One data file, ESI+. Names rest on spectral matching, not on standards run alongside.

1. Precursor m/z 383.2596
{"peakList": {"383.2604": [97.8, "precursor"], "365.2481": [48.7, "C25H33O2+ loss of H2O"], "235.1324": [26.1, "C14H19O3+ loss of C11H16"], "229.0979": 38.9, "213.1640": [100.0, "C16H21+ loss of C9H14O3"], "201.1641": [40.8, "C15H21+ loss of C10H14O3"], "199.1483": [35.7, "C15H19+ loss of C10H16O3"], "188.0708": 29.0, "161.1326": [34.7, "C12H17+"], "159.1170": [27.6, "C12H15+"], "157.1013": [33.1, "C12H13+"], "147.1170": [28.6, "C11H15+"], "145.1013": [26.3, "C11H13+"], "133.1013": [26.7, "C10H13+"], "121.1013": [30.9, "C9H13+"], "119.0856": [31.7, "C9H11+"], "109.1013": [35.3, "C8H13+"], "107.0856": [36.9, "C8H11+"], "105.0701": [25.5, "C8H9+"], "95.0856": [54.4, "C7H11+"], "93.0700": [27.9, "C7H9+"], "81.0700": [38.1, "C6H9+"]}}
Call: Best ion formula, uncertain: C25H35O3+. Another ion of the same compound would help confirm this. RT = 4.4 min

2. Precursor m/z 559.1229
{"peakList": {"559.1246": [6.2, "precursor"], "541.1133": [16.7, "C30H21O10+ loss of H2O"], "523.1027": [7.8, "C30H19O9+ loss of 2 H2O"], "513.1187": [8.9, "C29H21O9+ loss of CH2O2"], "497.1231": [6.3, "C29H21O8+ loss of CH2O3"], "495.1076": [6.7, "C29H19O8+ loss of CH2O2 + H2O"], "365.1011": [11.6, "C21H17O6+ loss of C9H6O5"], "364.0942": 6.7, "347.0912": [21.0, "C21H15O5+"], "313.0707": [50.4, "C17H13O6+"], "311.0551": [14.8, "C17H11O6+"], "286.0836": 8.0, "247.0602": [57.9, "C13H11O5+"], "230.0574": [11.9, "C13H10O4+•"], "229.0495": [8.1, "C13H9O4+"], "220.0688": 6.7, "219.0653": [100.0, "C12H11O4+"], "204.0750": 6.9, "203.0704": [78.2, "C12H11O3+"], "195.0289": [23.2, "C9H7O5+"], "191.0704": [70.6, "C11H11O3+"], "175.0754": [66.6, "C11H11O2+"]}}
Call: Ion formula C30H23O11+; adduct and structure open. RT = 4.4 min

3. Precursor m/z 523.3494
{"peakList": {"523.3499": [35.6, "precursor"], "495.3540": 2.3, "439.2992": 5.4, "438.2962": [36.7, "C23H40N3O5+ loss of C4H7NO"], "410.2631": 5.4, "382.2701": [5.1, "C20H36N3O4+ loss of C7H11NO2"], "356.2547": 2.2, "325.2121": [12.6, "C17H29N2O4+ loss of C10H18N2O2"], "297.2176": [5.6, "C16H29N2O3+"], "269.1862": 3.7, "213.1315": 4.9, "212.1282": [87.2, "C11H18NO3+"], "199.1442": 2.5, "185.1367": 2.6, "184.1333": [46.4, "C10H18NO2+"], "168.1019": [40.3, "C9H14NO2+"], "145.1335": 2.1, "100.1121": [6.1, "C6H14N+"], "87.0997": 2.5, "86.0964": [100.0, "C5H12N+"], "70.0652": [22.4, "C4H8N+"], "58.0654": [6.6, "C3H8N+"]}}
Call: Likely formula C27H46N4O6 ([M+H]+, ion C27H47N4O6+). RT = 4.4 min

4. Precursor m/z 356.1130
{"peakList": {"338.2687": 1.5, "320.2581": 1.7, "315.0652": 5.4, "238.1804": 1.6, "204.0738": 8.1, "203.0703": [100.0, "C12H11O3+ loss of C7H7NO3"], "202.0837": 8.2, "201.0888": 3.5, "196.0946": 70.2, "188.0470": 2.4, "175.0755": 3.6, "171.0441": [5.3, "C11H7O2+ loss of C8H11NO4"], "161.0598": 1.6, "160.0520": 2.3, "156.0786": 1.9, "143.0492": 3.8, "134.0965": 1.6, "120.0809": 3.2, "115.0542": 2.3, "111.0441": 2.7, "95.0855": 1.5, "62.0603": 2.4}}
Call: Ion formula C19H18NO6+; adduct and structure open. RT = 4.4 min

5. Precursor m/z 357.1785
{"peakList": {"357.1783": [20.0, "precursor"], "203.0700": 2.0, "202.0839": [12.1, "C10H13NNaO2+ loss of C8H13NO2"], "197.0981": 4.8, "196.0946": [100.0, "C8H15NNaO3+ loss of C10H11NO"], "156.0785": 2.8, "134.0965": 2.2}}
Call: Likely formula C18H26N2O4 ([M+Na]+, ion C18H26N2NaO4+). Likely class: Carboxylic acids and derivatives. RT = 4.4 min.
Candidates for C18H26N2O4 [M+Na]+, with the chance of each: Simplicilliumtide H, CCC(C)C(NC(C)=O)C(=O)N(C)C(Cc1ccccc1)C(=O)O 0.28; CC(=O)NC(CC(C)C)C(=O)N(C)C(Cc1ccccc1)C(=O)O (in silico) 0.10; CC(NC(=O)C(C)(C)C)C(=O)N(C)C(Cc1ccccc1)C(=O)O 0.06; something else 0.56

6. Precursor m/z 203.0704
{"peakList": {"203.0705": [100.0, "precursor"], "188.0832": 2.4, "188.0470": [6.8, "C11H8O3+•"], "185.0599": [1.3, "C12H9O2+ loss of H2O"], "175.0754": [8.7, "C11H11O2+ loss of CO"], "172.0484": 1.1, "171.0441": [15.0, "C11H7O2+ loss of CH4O"], "161.0598": [5.6, "C10H9O2+ loss of C2H2O"], "160.0520": [8.4, "C10H8O2+•"], "157.1011": 1.1, "147.1169": 1.1, "147.0805": [3.6, "C10H11O+ loss of C2O2"], "144.0808": 12.2, "144.0572": 1.0, "143.0857": 1.2, "143.0492": [12.5, "C10H7O+ loss of C2H4O2"], "125.0963": 1.1, "119.0856": [1.4, "C9H11+ loss of C3O3"], "117.0700": [1.3, "C9H9+ loss of C3H2O3"], "115.0542": [10.0, "C9H7+ loss of C3H4O3"], "105.0700": [1.2, "C8H9+ loss of C4H2O3"], "91.0542": [1.7, "C7H7+ loss of C5H4O3"]}}
Call: Ion formula C12H11O3+; adduct and structure open. RT = 4.4 min.
Candidates for C12H12O4 [M+H-H2O]+, with the chance of each: Feruperic acid, COc1cc(C=CC=CC(=O)O)ccc1O 0.09; Niveoglaucin A, COc1c(O)cccc1C=CC=CC(=O)O 0.05; something else 0.86

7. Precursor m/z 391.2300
{"peakList": {"359.2032": 1.1, "329.1938": [1.8, "C13H25N6O4+ loss of C2H6O2"], "301.1624": [1.6, "C11H21N6O4+ loss of C4H10O2"], "284.1542": 1.8, "283.1515": 37.6, "253.1408": 4.6, "208.1023": 2.9, "207.0990": [80.2, "C8H11N6O+ loss of C7H20O5"], "178.0926": 3.9, "177.0884": [100.0, "C7H9N6+"]}}
Call: [M+H]+, C15H30N6O6, n1c(N(COC)COC)nc(N(COC)COC)nc1N(COC)COC, Hexa(methoxymethyl)melamine [level 2]. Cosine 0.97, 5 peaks. RT = 4.4 min

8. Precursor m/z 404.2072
{"peakList": {"404.2079": [100.0, "precursor"], "386.1968": [37.6, "C22H28NO5+ loss of H2O"], "385.1997": 6.0, "363.0724": 12.5, "358.2017": [7.6, "C21H28NO4+ loss of CH2O2"], "344.1492": [15.7, "C19H22NO5+ loss of C3H8O"], "340.1907": [5.5, "C21H26NO3+ loss of CH2O2 + H2O"], "317.0672": 6.8, "298.1439": [7.1, "C18H20NO3+ loss of C4H10O3"], "238.0711": [5.6, "C11H12NO5+ loss of C11H18O"], "236.0893": 9.5, "233.1173": [12.9, "C14H17O3+ loss of C8H13NO3"], "220.0606": [17.0, "C11H10NO4+ loss of C11H20O2"], "217.1223": [7.2, "C14H17O2+ loss of C8H13NO4"], "199.1119": [14.8, "C14H15O+"], "198.0763": [21.3, "C9H12NO4+"], "173.0962": [5.3, "C12H13O+"], "152.0682": 7.5, "147.1144": 6.1, "145.0987": 5.7, "134.0940": 9.9, "133.0989": 7.4}}
Call: Ion formula C22H30NO6+; adduct and structure open. RT = 4.4 min

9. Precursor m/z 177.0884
{"peakList": {"177.0885": [100.0, "precursor"], "150.0913": 0.7, "150.0776": [2.1, "C6H8N5+ loss of HCN"], "149.0963": 1.2, "149.0591": 0.9, "148.0618": [3.1, "C6H6N5+ loss of CH3N"], "136.0621": [1.4, "C5H6N5+ loss of C2H3N"], "131.0857": 1.0, "123.0666": [4.0, "C5H7N4+ loss of C2H2N2"], "121.0510": [1.2, "C5H5N4+ loss of C2H4N2"], "119.0492": 1.0, "110.0350": 0.8, "96.0557": [12.9, "C4H6N3+ loss of C3H3N3"], "94.0401": [1.2, "C4H4N3+ loss of C3H5N3"], "93.0699": 0.8, "84.0557": [1.2, "C3H6N3+ loss of C4H3N3"], "82.0400": [2.1, "C3H4N3+ loss of C4H5N3"], "80.0241": [1.1, "C3H2N3+ loss of C4H7N3"], "69.0449": [19.2, "C3H5N2+ loss of C4H4N4"], "57.0451": [1.0, "C2H5N2+ loss of C5H4N4"], "56.0499": [0.9, "C3H6N+ loss of C4H3N5"], "55.0294": [1.7, "C2H3N2+ loss of C5H6N4"]}}
Call: Ion formula C7H9N6+; adduct and structure open. RT = 4.3 min

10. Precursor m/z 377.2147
{"peakList": {"359.1485": 1.6, "345.1871": 1.3, "342.0439": 1.8, "341.1746": 1.7, "323.1642": 1.3, "315.1781": 1.5, "313.1802": 1.3, "301.1635": 2.7, "284.1542": 2.3, "283.1516": [32.5, "C11H19N6O3+ loss of C3H10O3"], "270.1381": 1.3, "269.1358": 20.6, "253.1409": 5.0, "239.1252": 14.0, "208.1025": 5.2, "207.0990": [99.8, "C8H11N6O+ loss of C6H18O5"], "201.1274": 1.6, "178.0925": 3.6, "177.0884": [100.0, "C7H9N6+"], "173.1327": 1.9, "163.0727": [41.2, "C6H7N6+"], "145.1012": 2.0}}
Call: [M+H]+ of C14H28N6O6; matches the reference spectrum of COCN(CO)c1nc(N(COC)COC)nc(N(COC)COC)n1. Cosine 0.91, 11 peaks. RT = 4.4 min

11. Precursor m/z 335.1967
{"peakList": {"317.1856": 2.4, "181.1055": 4.9, "180.1020": [100.0, "C10H14NO2+ loss of C8H13NO2"], "156.1021": 3.5, "135.1000": 4.2, "134.0965": [81.2, "C9H12N+"], "128.1071": [15.9, "C7H14NO+"], "86.0965": [15.0, "C5H12N+"]}}
Call: Likely formula C18H26N2O4 ([M+H]+, ion C18H27N2O4+). RT = 4.4 min.
Candidates for C18H26N2O4 [M+H]+, with the chance of each: Simplicilliumtide H, CCC(C)C(NC(C)=O)C(=O)N(C)C(Cc1ccccc1)C(=O)O 0.24; CC(=O)NC(CC(C)C)C(=O)N(C)C(Cc1ccccc1)C(=O)O (in silico) 0.06; something else 0.70

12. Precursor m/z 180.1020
{"peakList": {"180.1020": [23.9, "precursor"], "163.0754": 2.5, "153.0909": 1.4, "149.0599": 1.3, "139.0390": 6.3, "138.0914": 1.1, "135.0999": 6.6, "135.0809": 1.4, "134.0965": [100.0, "C9H12N+ loss of CH2O2"], "131.0493": 2.5, "124.0395": 1.0, "121.0649": 2.7, "120.0445": 1.3, "107.0492": 1.5, "105.0701": 1.1, "103.0542": 1.0, "95.0492": [5.6, "C6H7O+ loss of C4H7NO"], "93.0699": 1.8, "83.0492": 1.3}}
Call: Ion formula C10H14NO2+; adduct and structure open. May be an in-source fragment. RT = 4.4 min

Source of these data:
MS platform: Q Exactive
Run type: pooled QC
Method: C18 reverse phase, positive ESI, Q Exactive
Dataset: Chemical and Genetic Fungal Diversity
